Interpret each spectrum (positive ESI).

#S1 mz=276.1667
s [>20%]	175.1191 [C6H15N4O2+], 276.1667 [C10H22N5O4+ precursor]
m [5-20%]	60.0559, 70.0652 [C4H8N+], 74.0600 [C3H8NO+], 158.0925 [C6H12N3O2+], 259.1405 [C10H19N4O4+ loss of NH3]
w [<5%]	100.0507, 112.0868 [C5H10N3+], 115.0866 [C5H11N2O+], 116.0704 [C5H10NO2+], 144.0771 [C5H10N3O2+], 157.1082 [C6H13N4O+], 215.1143, 217.1186 [C9H17N2O4+ loss of CH5N3], 232.1404, 241.1295 [C10H17N4O3+ loss of H2O + NH3], 258.1572 [C10H20N5O3+ loss of H2O]
Annotation: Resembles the [M+H]+ spectrum of Valylarginine (CC(C)C(N)C(=O)NC(CCCN=C(N)N)C(=O)O, m/z 274.1874); the precursor differs by +O -CH2. Formula C10H21N5O4, [M+H]+. The scaffold is a hypothesis. RT = 583 s Energy setting: 30.

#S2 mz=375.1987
s [>20%]	175.1192 [C6H15N4O2+], 375.1978 [C14H27N6O6+ precursor]
m [5-20%]	60.0559, 70.0652 [C4H8N+], 116.0706 [C5H10NO2+], 158.0927 [C6H12N3O2+], 173.0922 [C7H13N2O3+]
w [<5%]	72.0809 [C4H10N+], 84.0813 [C5H10N+], 102.0551 [C4H8NO2+], 112.0871 [C5H10N3+], 115.0866 [C5H11N2O+], 155.0815 [C7H11N2O2+], 201.0865 [C8H13N2O4+], 246.1557 [C9H20N5O3+], 269.1239 [C11H17N4O4+], 340.1619 [C14H22N5O5+ loss of H2O + NH3], 358.1744
Annotation: C14H27N6O6+; most likely C14H26N6O6 as [M+H]+. No structure assigned. Likely class: Polypeptides. RT = 583 s Energy setting: 30.

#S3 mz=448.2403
s [>20%]	159.1128 [C7H15N2O2+], 262.1401 [C10H20N3O5+], 448.2415 [C18H34N5O8+ precursor]
m [5-20%]	72.0808 [C4H10N+], 84.0812 [C5H10N+], 129.1023 [C6H13N2O+], 130.0864 [C6H12NO2+], 147.1128 [C6H15N2O2+]
w [<5%]	60.0444 [C2H6NO+], 70.0650 [C4H8N+], 87.0556 [C3H7N2O+], 114.0910 [C6H12NO+], 187.1080 [C8H15N2O3+], 209.0916 [C10H13N2O3+], 226.1185 [C10H16N3O3+], 244.1289 [C10H18N3O4+], 245.1136 [C10H17N2O5+], 302.1338
Annotation: C18H34N5O8+; most likely C18H33N5O8 as [M+H]+. No structure assigned. RT = 588 s Energy setting: 30.
Candidates for C18H33N5O8 [M+H]+, with the chance of each: CC(C)C(NC(=O)C(N)CO)C(=O)NC(CC(=O)O)C(=O)NC(CCCCN)C(=O)O (in silico) 0.17; something else 0.83

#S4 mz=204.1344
s [>20%]	84.0813 [C5H10N+], 129.1022 [C6H13N2O+ loss of C2H5NO2], 130.0863 [C6H12NO2+ loss of C2H6N2O], 147.1129 [C6H15N2O2+ loss of C2H3NO], 204.1345 [C8H18N3O3+ precursor]
m [5-20%]	101.1074 [C5H13N2+], 141.1025 [C7H13N2O+ loss of CH5NO2], 186.1239 [C8H16N3O2+ loss of H2O], 187.1078 [C8H15N2O3+ loss of NH3]
w [<5%]	169.0974 [C8H13N2O2+ loss of H2O + NH3]
Annotation: Composition C8H18N3O3+; not identified further. Likely class: Carboxylic acids and derivatives. RT = 598 s Energy setting: 30.

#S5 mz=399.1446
s [>20%]	97.0286 [C5H5O2+], 102.0551 [C4H8NO2+], 136.0619 [C5H6N5+ protonated adenine], 250.0935 [C10H12N5O3+ (piece *CC1OC(n2cnc3c(N)ncnc32)C(O)C1O)], 298.0967 [C11H16N5O3S+]
m [5-20%]	56.0498 [C3H6N+], 110.0712, 264.0904 [C10H18NO5S+ (piece *C1OC(C[S+](C)CCC(N)C(=O)[O-])C(O)C1O)]
w [<5%]	61.0110 [C2H5S+], 74.0599 [C3H8NO+], 145.0320 [C6H9O2S+]
Annotation: S-adenosyl-L-methionine, C15H22N6O5S, [M+H]+, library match (level 2). SMILES C[S+](CCC(N)C(=O)[O-])CC1OC(n2cnc3c(N)ncnc32)C(O)C1O. Belongs to Nucleosides, nucleotides, and analogues / 5-deoxyribonucleosides. RT = 589 s Energy setting: 30.

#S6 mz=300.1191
s [>20%]	81.0340 [C5H5O+], 95.0606 [C5H7N2+], 156.0769 [C6H10N3O2+], 190.0975 [C10H12N3O+], 220.1082 [C11H14N3O2+ loss of CH4O4], 238.1186 [C11H16N3O3+ loss of CH2O3], 256.1296 [C11H18N3O4+ loss of CO2], 282.1081 [C12H16N3O5+ loss of H2O], 300.1194 [C12H18N3O6+ precursor]
m [5-20%]	81.0453 [C4H5N2+], 96.0447 [C5H6NO+], 108.0558 [C5H6N3+], 110.0713 [C5H8N3+], 124.0870 [C6H10N3+], 194.0931 [C9H12N3O2+], 202.0975 [C11H12N3O+ loss of CH6O5]
w [<5%]	109.0632, 111.0438 [C6H7O2+]
Annotation: Composition C12H18N3O6+; not identified further. Likely class: Carboxylic acids and derivatives. RT = 595 s Energy setting: 30.

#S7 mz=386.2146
s [>20%]	70.0652 [C4H8N+], 386.2146 [C15H28N7O5+ precursor]
m [5-20%]	175.1192 [C6H15N4O2+], 255.1451 [C11H19N4O3+], 369.1880 [C15H25N6O5+ loss of NH3]
w [<5%]	60.0559, 84.0813 [C5H10N+], 110.0711 [C5H8N3+], 112.0869 [C5H10N3+], 114.1025 [C5H12N3+], 115.0866 [C5H11N2O+], 116.0708 [C5H10NO2+], 140.0822 [C6H10N3O+], 158.0926 [C6H12N3O2+], 244.1658 [C11H22N3O3+], 293.1240 [C13H17N4O4+ loss of C2H11N3O], 335.1363, 368.2043 [C15H26N7O4+ loss of H2O]
Annotation: C15H28N7O5+; most likely C15H27N7O5 as [M+H]+. No structure assigned. Likely class: Polypeptides. RT = 578 s Energy setting: 30.
Candidates for C15H27N7O5 [M+H]+, with the chance of each: asparagylprolylarginine, NC(=O)CC(N)C(=O)N1CCCC1C(=O)NC(CCCN=C(N)N)C(=O)O 0.44; NCC(=O)NCC(=O)N1CCCC1C(=O)NC(CCCN=C(N)N)C(=O)O 0.06; something else 0.50

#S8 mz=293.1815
s [>20%]	84.0813 [C5H10N+], 114.1026 [C5H12N3+], 173.1399 [C7H17N4O+], 293.1821 [C11H25N4O5+ precursor]
m [5-20%]	60.0558, 70.0652 [C4H8N+], 72.0809 [C4H10N+], 129.1026 [C6H13N2O+], 131.1292 [C5H15N4+], 203.1501 [C8H19N4O2+ loss of C3H6O3], 216.1228 [C10H18NO4+ loss of CH7N3O], 257.1615 [C11H21N4O3+ loss of 2 H2O], 275.1598, 285.1861
w [<5%]	112.0868 [C5H10N3+], 130.0864 [C6H12NO2+], 234.1332 [C10H20NO5+ loss of CH5N3], 244.1649
Annotation: C11H25N4O5+; most likely C11H24N4O5 as [M+H]+. No structure assigned. Likely class: Organooxygen compounds. RT = 597 s Energy setting: 30.
Candidates for C11H24N4O5 [M+H]+, with the chance of each: NC(N)=NCCCCNCC(=O)C(O)C(O)C(O)CO (in silico) 0.10; NC(N)=NCCCCNC(C=O)C(O)C(O)C(O)CO (in silico) 0.05; NC(N)=NCCCCNCC1(O)OCC(O)C(O)C1O (in silico) 0.03; something else 0.82

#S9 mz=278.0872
s [>20%]	97.0287 [C5H5O2+], 134.0449 [C4H8NO4+], 146.0449 [C5H8NO4+], 212.0555 [C9H10NO5+ loss of CH6O3], 242.1028, 260.0772 [C10H14NO7+ loss of H2O], 260.1133, 278.0876 [C10H16NO8+ precursor]
m [5-20%]	69.0336 [C4H5O+], 88.0397 [C3H6NO2+], 127.0392 [C6H7O3+], 128.0344 [C5H6NO3+], 128.0706 [C6H10NO2+], 143.0580, 154.0501 [C7H8NO3+], 166.0501 [C8H8NO3+], 194.0450 [C9H8NO4+ loss of CH8O4], 232.0820 [C9H14NO6+ loss of CH2O2]
Annotation: Composition C10H16NO8+; not identified further. Likely class: Carboxylic acids and derivatives. RT = 577 s Energy setting: 30.
Candidates for C10H17NO9 [M+H-H2O]+, with the chance of each: O=C(O)CC(NCC(=O)C(O)C(O)C(O)CO)C(=O)O 0.45; O=C(O)CC(NCC1(O)OC(CO)C(O)C1O)C(=O)O 0.10; O=CC(NC(CC(=O)O)C(=O)O)C(O)C(O)C(O)CO 0.08; something else 0.37

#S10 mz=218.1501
s [>20%]	84.0813 [C5H10N+], 129.1023 [C6H13N2O+ loss of C3H7NO2], 130.0864 [C6H12NO2+ loss of C3H8N2O], 147.1129 [C6H15N2O2+ loss of C3H5NO], 218.1501 [C9H20N3O3+ precursor]
m [5-20%]	101.1077 [C5H13N2+], 183.1127 [C9H15N2O2+ loss of H2O + NH3], 200.1396 [C9H18N3O2+ loss of H2O], 201.1235 [C9H17N2O3+ loss of NH3]
w [<5%]	155.1180
Annotation: Composition C9H20N3O3+; not identified further. Likely class: Carboxylic acids and derivatives. RT = 581 s Energy setting: 30.

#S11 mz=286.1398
s [>20%]	185.0922 [C8H13N2O3+], 286.1399 [C12H20N3O5+ precursor]
w [<5%]	110.0714, 114.0550 [C5H8NO2+], 124.0760, 141.1023, 168.1133, 196.1084, 240.1342, 250.1023
Annotation: Composition C12H20N3O5+; not identified further. Likely class: Carboxylic acids and derivatives. RT = 589 s Energy setting: 30.
Candidates for C12H21N3O6 [M+H-H2O]+, with the chance of each: Nicotianamine, NC(CCNC(CCN1CCC1C(=O)O)C(=O)O)C(=O)O 0.30; something else 0.70

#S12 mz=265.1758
s [>20%]	84.0812 [C5H10N+], 86.0969 [C5H12N+], 181.1336 [C10H17N2O+ loss of CH8O4], 212.1282 [C11H18NO3+ loss of 2 H2O + NH3], 229.1549 [C11H21N2O3+ loss of 2 H2O], 247.1653 [C11H23N2O4+ loss of H2O], 265.1759 [C11H25N2O5+ precursor]
m [5-20%]	103.1231 [C5H15N2+], 164.1071 [C10H14NO+], 194.1181 [C11H16NO2+ loss of H9NO3], 230.1389 [C11H20NO4+ loss of H2O + NH3]
w [<5%]	81.0339 [C5H5O+], 98.0966 [C6H12N+], 111.0440 [C6H7O2+], 128.0707, 168.1023, 211.1438, 248.1496 [C11H22NO5+ loss of NH3]
Annotation: C11H25N2O5+; most likely C11H24N2O5 as [M+H]+. No structure assigned. Likely class: Organooxygen compounds. RT = 599 s Energy setting: 30.
Candidates for C11H24N2O5 [M+H]+, with the chance of each: NCCCCCNCC(=O)C(O)C(O)C(O)CO (in silico) 0.13; NCCCCCNC(C=O)C(O)C(O)C(O)CO (in silico) 0.03; something else 0.84

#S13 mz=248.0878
s [>20%]	84.0812 [C5H10N+], 129.1022 [C6H13N2O+]
m [5-20%]	101.1074 [C5H13N2+], 133.0608 [C4H9N2O3+], 147.1128, 230.1503, 231.0615 [C8H11N2O6+ loss of NH3], 231.1342
w [<5%]	70.0287 [C3H4NO+], 74.0236, 87.0557 [C3H7N2O+], 88.0398, 130.0864, 185.0557 [C7H9N2O4+ loss of CH5NO2], 202.0823, 213.0510, 230.0778, 248.0884 [C8H14N3O6+ precursor]
Annotation: C8H14N3O6+; most likely C8H13N3O6 as [M+H]+. No structure assigned. RT = 588 s Energy setting: 30.
Candidates for C8H13N3O6 [M+H]+, with the chance of each: NC(=O)CC(NC(=O)CC(N)C(=O)O)C(=O)O 0.40; aspartylasparagine, NC(=O)CC(NC(=O)C(N)CC(=O)O)C(=O)O 0.17; Asn-Asp, NC(=O)CC(N)C(=O)NC(CC(=O)O)C(=O)O 0.06; something else 0.37

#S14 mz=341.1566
s [>20%]	110.0712 [C5H8N3+], 195.0879 [C8H11N4O2+], 341.1565 [C13H21N6O5+ precursor]
m [5-20%]	138.0664 [C6H8N3O+], 156.0769 [C6H10N3O2+], 167.0929 [C7H11N4O+], 248.1140 [C11H14N5O2+ loss of C2H7NO3], 266.1249 [C11H16N5O3+ loss of C2H5NO2], 323.1471 [C13H19N6O4+ loss of H2O]
w [<5%]	70.0652, 101.0711, 122.0712, 129.0658, 150.0668, 157.0811
Annotation: C13H21N6O5+; most likely C13H20N6O5 as [M+H]+. No structure assigned. RT = 577 s Energy setting: 30.
Candidates for C13H20N6O5 [M+H]+, with the chance of each: CC(NC(=O)CNC(=O)C(N)Cc1cnc[nH]1)C(=O)NCC(=O)O (in silico) 0.20; something else 0.80

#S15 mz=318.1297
s [>20%]	81.0340 [C5H5O+], 95.0607 [C5H7N2+], 110.0713 [C5H8N3+], 156.0770 [C6H10N3O2+], 190.0976 [C10H12N3O+], 220.1082 [C11H14N3O2+ loss of CH6O5], 238.1187 [C11H16N3O3+ loss of CH4O4], 282.1087 [C12H16N3O5+ loss of 2 H2O], 300.1192 [C12H18N3O6+ loss of H2O], 318.1299 [C12H20N3O7+ precursor]
m [5-20%]	81.0452 [C4H5N2+], 83.0610 [C4H7N2+], 96.0447 [C5H6NO+], 108.0556 [C5H6N3+], 124.0869 [C6H10N3+], 194.0927 [C9H12N3O2+], 202.0975 [C11H12N3O+], 256.1295 [C11H18N3O4+ loss of CH2O3]
Annotation: C12H20N3O7+; most likely C12H19N3O7 as [M+H]+. No structure assigned. Likely class: Carboxylic acids and derivatives. RT = 593 s Energy setting: 30.
Candidates for C12H19N3O7 [M+H]+, with the chance of each: <small>D</small>-Fructose-<small>L</small>-histidine, O=C(O)C(Cc1cnc[nH]1)NCC(=O)C(O)C(O)C(O)CO 0.20; N-(1-Deoxy-1-fructosyl)histidine, O=C(O)C(Cc1c[nH]cn1)NCC1(O)OC(CO)C(O)C1O 0.12; O=C(O)C(Cc1cnc[nH]1)NCC1(O)OCC(O)C(O)C1O 0.05; something else 0.63

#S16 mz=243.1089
s [>20%]	110.0712 [C5H8N3+], 225.0983 [C9H13N4O3+ loss of H2O], 243.1088 [C9H15N4O4+ precursor]
m [5-20%]	156.0769 [C6H10N3O2+ loss of C3H5NO2]
w [<5%]	138.0662
Annotation: Composition C9H15N4O4+; not identified further. Likely class: Carboxylic acids and derivatives. RT = 584 s Energy setting: 30.

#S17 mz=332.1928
s [>20%]	84.0813 [C5H10N+], 129.1022 [C6H13N2O+], 147.1129 [C6H15N2O2+], 332.1927 [C13H26N5O5+ precursor]
m [5-20%]	130.0863 [C6H12NO2+], 141.0659 [C6H9N2O2+], 218.1501 [C9H20N3O3+]
w [<5%]	87.0558 [C3H7N2O+], 101.0713 [C4H9N2O+], 101.1073 [C5H13N2+], 113.0706, 115.0502 [C4H7N2O2+], 186.0874 [C7H12N3O3+], 200.1401 [C9H18N3O2+], 201.1232, 275.1707 [C11H23N4O4+ loss of C2H3NO], 297.1560 [C13H21N4O4+ loss of H2O + NH3], 314.1806
Annotation: C13H26N5O5+; most likely C13H25N5O5 as [M+H]+. No structure assigned. Likely class: Polypeptides. RT = 595 s Energy setting: 30.
Candidates for C13H25N5O5 [M+H]+, with the chance of each: asparagylalanyllysine, CC(NC(=O)C(N)CC(N)=O)C(=O)NC(CCCCN)C(=O)O 0.24; CC(NC(=O)CNC(=O)CN)C(=O)NC(CCCCN)C(=O)O (in silico) 0.03; something else 0.73

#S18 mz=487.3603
s [>20%]	84.0813 [C5H10N+], 129.1022 [C6H13N2O+], 487.3597 [C23H47N6O5+ precursor]
m [5-20%]	70.0652 [C4H8N+], 85.0288 [C4H5O2+], 86.0969 [C5H12N+], 130.0865 [C6H12NO2+], 145.0495 [C6H9O4+], 147.1131 [C6H15N2O2+], 183.1486 [C10H19N2O+], 260.1970 [C12H26N3O3+], 359.2645, 469.3490 [C23H45N6O4+ loss of H2O]
w [<5%]	72.0808 [C4H10N+], 101.1074 [C5H13N2+], 127.0391 [C6H7O3+], 197.1648 [C11H21N2O+], 341.2545 [C17H33N4O3+]
Annotation: C23H47N6O5+; most likely C23H46N6O5 as [M+H]+. No structure assigned. Likely class: Polypeptides. RT = 593 s Energy setting: 30.

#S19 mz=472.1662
s [>20%]	226.0714 [C10H12NO5+], 274.0923 [C11H16NO7+], 292.1028 [C11H18NO8+], 454.1554 [C17H28NO13+ loss of H2O]
m [5-20%]	70.0654 [C4H8N+], 84.0450 [C4H6NO+], 84.0814 [C5H10N+], 85.0289 [C4H5O2+], 97.0286 [C5H5O2+], 127.0395 [C6H7O3+], 130.0500 [C5H8NO3+], 142.0501 [C6H8NO3+], 148.0603 [C5H10NO4+], 160.0607 [C6H10NO4+], 208.0605 [C10H10NO4+], 246.0975 [C10H16NO6+], 256.0818 [C11H14NO6+], 436.1465 [C17H26NO12+ loss of 2 H2O]
Annotation: C17H30NO14+; most likely C17H29NO14 as [M+H]+. No structure assigned. RT = 594 s Energy setting: 30.
Candidates for C17H29NO14 [M+H]+, with the chance of each: O=C(O)CCC(NCC1(O)OCC(O)C(OC2OC(CO)C(O)C(O)C2O)C1O)C(=O)O 0.14; O=C(O)CCC(NCC1(O)OC(CO)C(OC2OC(CO)C(O)C(O)C2O)C1O)C(=O)O (in silico) 0.05; something else 0.81

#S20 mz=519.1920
s [>20%]	61.0287 [C2H5O2+], 81.0340 [C5H5O+], 85.0289 [C4H5O2+], 91.0393 [C3H7O3+], 97.0285 [C5H5O2+], 109.0284 [C6H5O2+], 127.0391 [C6H7O3+], 145.0498 [C6H9O4+], 163.0603 [C6H11O5+], 195.0864 [C7H15O6+]
m [5-20%]	70.0652, 73.0284 [C3H5O2+], 99.0443 [C5H7O2+], 110.0712, 141.0548 [C7H9O3+]
w [<5%]	69.0338, 71.0493 [C4H7O+], 177.0760 [C7H13O5+]
Annotation: C19H35O16+; most likely C19H34O16 as [M+H]+. No structure assigned. Likely class: Organooxygen compounds. RT = 600 s Energy setting: 30.

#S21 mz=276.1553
s [>20%]	84.0812 [C5H10N+], 129.1022 [C6H13N2O+], 130.0864 [C6H12NO2+], 147.1129 [C6H15N2O2+], 258.1449 [C11H20N3O4+ loss of H2O], 276.1551 [C11H22N3O5+ precursor]
m [5-20%]	84.0449 [C4H6NO+], 102.0550 [C4H8NO2+], 157.0971 [C7H13N2O2+], 222.1238 [C11H16N3O2+ loss of 3 H2O], 240.1341 [C11H18N3O3+ loss of 2 H2O]
w [<5%]	101.1074 [C5H13N2+], 195.1132, 241.1195 [C11H17N2O4+ loss of H2O + NH3], 259.1296
Annotation: C11H22N3O5+; most likely C11H21N3O5 as [M+H]+. No structure assigned. Likely class: Carboxylic acids and derivatives. RT = 596 s Energy setting: 30.
Candidates for C11H21N3O5 [M+H]+, with the chance of each: H-Glu-Lys-OH, NCCCCC(NC(=O)C(N)CCC(=O)O)C(=O)O 0.44; gamma-Glutamyllysine, NCCCCC(NC(=O)CCC(N)C(=O)O)C(=O)O 0.20; lysylglutamic acid, NCCCCC(N)C(=O)NC(CCC(=O)O)C(=O)O 0.11; something else 0.25

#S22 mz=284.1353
s [>20%]	110.0712 [C5H8N3+], 284.1353 [C11H18N5O4+ precursor]
m [5-20%]	130.0501 [C5H8NO3+], 147.0765 [C5H11N2O3+], 156.0769 [C6H10N3O2+], 249.0982 [C11H13N4O3+ loss of H2O + NH3], 266.1250 [C11H16N5O3+ loss of H2O]
w [<5%]	138.0663 [C6H8N3O+], 155.0928 [C6H11N4O+], 221.1033, 248.1141, 267.1089
Annotation: C11H18N5O4+; most likely C11H17N5O4 as [M+H]+. No structure assigned. Likely class: Carboxylic acids and derivatives. RT = 586 s Energy setting: 30.
Candidates for C11H17N5O4 [M+H]+, with the chance of each: Histidylglutamine, NC(=O)CCC(NC(=O)C(N)Cc1c[nH]cn1)C(=O)O 0.45; something else 0.55

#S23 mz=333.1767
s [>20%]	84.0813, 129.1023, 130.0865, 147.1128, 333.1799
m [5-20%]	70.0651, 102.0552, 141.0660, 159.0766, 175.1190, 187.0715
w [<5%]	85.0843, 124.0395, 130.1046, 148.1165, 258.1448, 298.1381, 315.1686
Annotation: Unknown. RT = 599 s Energy setting: 30.

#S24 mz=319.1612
s [>20%]	70.0652 [C4H8N+], 319.1612 [C12H23N4O6+ precursor]
m [5-20%]	84.0812 [C5H10N+], 116.0706 [C5H10NO2+], 129.1023 [C6H13N2O+], 130.0864 [C6H12NO2+], 145.0972 [C6H13N2O2+], 147.1129 [C6H15N2O2+], 191.1011, 204.0980 [C7H14N3O4+], 239.1220, 256.1292 [C11H18N3O4+ loss of CH5NO2], 274.1398 [C11H20N3O5+ loss of CH3NO], 283.1114, 301.1514 [C12H21N4O5+ loss of H2O]
w [<5%]	158.0928 [C6H12N3O2+], 175.1194 [C6H15N4O2+], 301.1206
Annotation: Best ion formula, uncertain: C12H23N4O6+. RT = 589 s Energy setting: 30.

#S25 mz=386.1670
s [>20%]	110.0713 [C5H8N3+], 267.1089 [C11H15N4O4+], 386.1674 [C15H24N5O7+ precursor]
m [5-20%]	70.0652 [C4H8N+], 176.0821 [C9H10N3O+], 194.0926 [C9H12N3O2+], 221.1038 [C10H13N4O2+], 231.0978 [C9H15N2O5+], 239.1143 [C10H15N4O3+], 249.0985 [C11H13N4O3+], 368.1569 [C15H22N5O6+ loss of H2O]
w [<5%]	84.0814, 138.0664 [C6H8N3O+], 213.0874, 222.0870, 285.1208, 306.1201 [C13H16N5O4+ loss of C2H8O3], 350.1470
Annotation: C15H24N5O7+; most likely C15H23N5O7 as [M+H]+. No structure assigned. Likely class: Polypeptides. RT = 594 s Energy setting: 30.
Candidates for C15H23N5O7 [M+H]+, with the chance of each: CC(O)C(NC(=O)C(CCC(=O)O)NC(=O)C(N)Cc1cnc[nH]1)C(=O)O 0.48; something else 0.52

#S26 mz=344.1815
s [>20%]	84.0813 [C5H10N+], 130.0864 [C6H12NO2+], 344.1819 [C15H26N3O6+ precursor]
m [5-20%]	215.1027 [C9H15N2O4+]
w [<5%]	70.0652, 86.0969, 137.0712, 179.0812, 299.1610
Annotation: Best ion formula, uncertain: C15H26N3O6+. Likely class: Carboxylic acids and derivatives. RT = 587 s Energy setting: 30.

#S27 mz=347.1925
s [>20%]	84.0813 [C5H10N+], 129.1023 [C6H13N2O+], 130.0864 [C6H12NO2+], 147.1129 [C6H15N2O2+], 347.1943 [C14H27N4O6+ precursor]
m [5-20%]	102.0551 [C4H8NO2+], 155.0816, 173.0923 [C7H13N2O3+], 201.0873 [C8H13N2O4+], 218.1501, 246.1565, 258.1444 [C11H20N3O4+ loss of C3H7NO2], 329.1823 [C14H25N4O5+ loss of H2O]
w [<5%]	70.0652 [C4H8N+], 84.0448, 211.1191, 240.1346, 276.1563 [C11H22N3O5+ loss of C3H5NO]
Annotation: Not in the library, but it fragments like alanylprolyllysine (CC(N)C(=O)N1CCCC1C(=O)NC(CCCCN)C(=O)O) offset by +31.9898 = +O2. So [M+H]+ of C14H26N4O6. The scaffold is a hypothesis. RT = 591 s Energy setting: 30.

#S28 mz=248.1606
s [>20%]	84.0813 [C5H10N+], 129.1023 [C6H13N2O+], 130.0863 [C6H12NO2+], 147.1130 [C6H15N2O2+], 248.1606 [C10H22N3O4+ precursor]
m [5-20%]	74.0600, 101.1075 [C5H13N2+], 230.1501 [C10H20N3O3+ loss of H2O], 231.1344 [C10H19N2O4+ loss of NH3]
w [<5%]	56.0498 [C3H6N+], 70.0291, 84.0449, 133.0605, 187.1078, 212.1396, 213.1230 [C10H17N2O3+ loss of H2O + NH3], 231.0611
Annotation: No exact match. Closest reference: Lysyl-serine, NCCCCC(N)C(=O)NC(CO)C(=O)O ([M+H]+ 234.1448), shifted by +14.0157 (+CH2). Formula C10H21N3O4, [M+H]+. Likely change: one more CH2 (methylated form or homolog). The formula is firmer than the structure. RT = 590 s Energy setting: 30.

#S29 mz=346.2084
s [>20%]	129.1023 [C6H13N2O+], 346.2087 [C14H28N5O5+ precursor]
m [5-20%]	84.0813 [C5H10N+], 101.0711 [C4H9N2O+], 129.0659 [C5H9N2O2+], 130.0865 [C6H12NO2+], 147.1130 [C6H15N2O2+], 218.1501 [C9H20N3O3+]
w [<5%]	101.1073 [C5H13N2+], 115.0865 [C5H11N2O+], 133.0493 [C5H9O4+], 155.0815 [C7H11N2O2+], 200.1045, 200.1397 [C9H18N3O2+], 201.1227 [C9H17N2O3+], 204.1351 [C8H18N3O3+], 289.1861, 311.1708 [C14H23N4O4+ loss of H2O + NH3]
Annotation: C14H28N5O5+; most likely C14H27N5O5 as [M+H]+. No structure assigned. Likely class: Polypeptides. RT = 584 s Energy setting: 30.
Candidates for C14H27N5O5 [M+H]+, with the chance of each: CC(N)C(=O)NCC(=O)NC(C)C(=O)NC(CCCCN)C(=O)O (in silico) 0.18; something else 0.82

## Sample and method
Acquired on: Thermo Q Exactive HF hybrid Orbitrap
This injection: run type: pooled QC; chromatography: HILIC; XBridge BEH Amide (100 x 2.1mm,2.5um); material: Feces
Dataset: Short-term alterations in dietary amino acids override host genetic susceptibility and reveal mechanisms of Salmonella Typhimurium small intestine colonization
Accession: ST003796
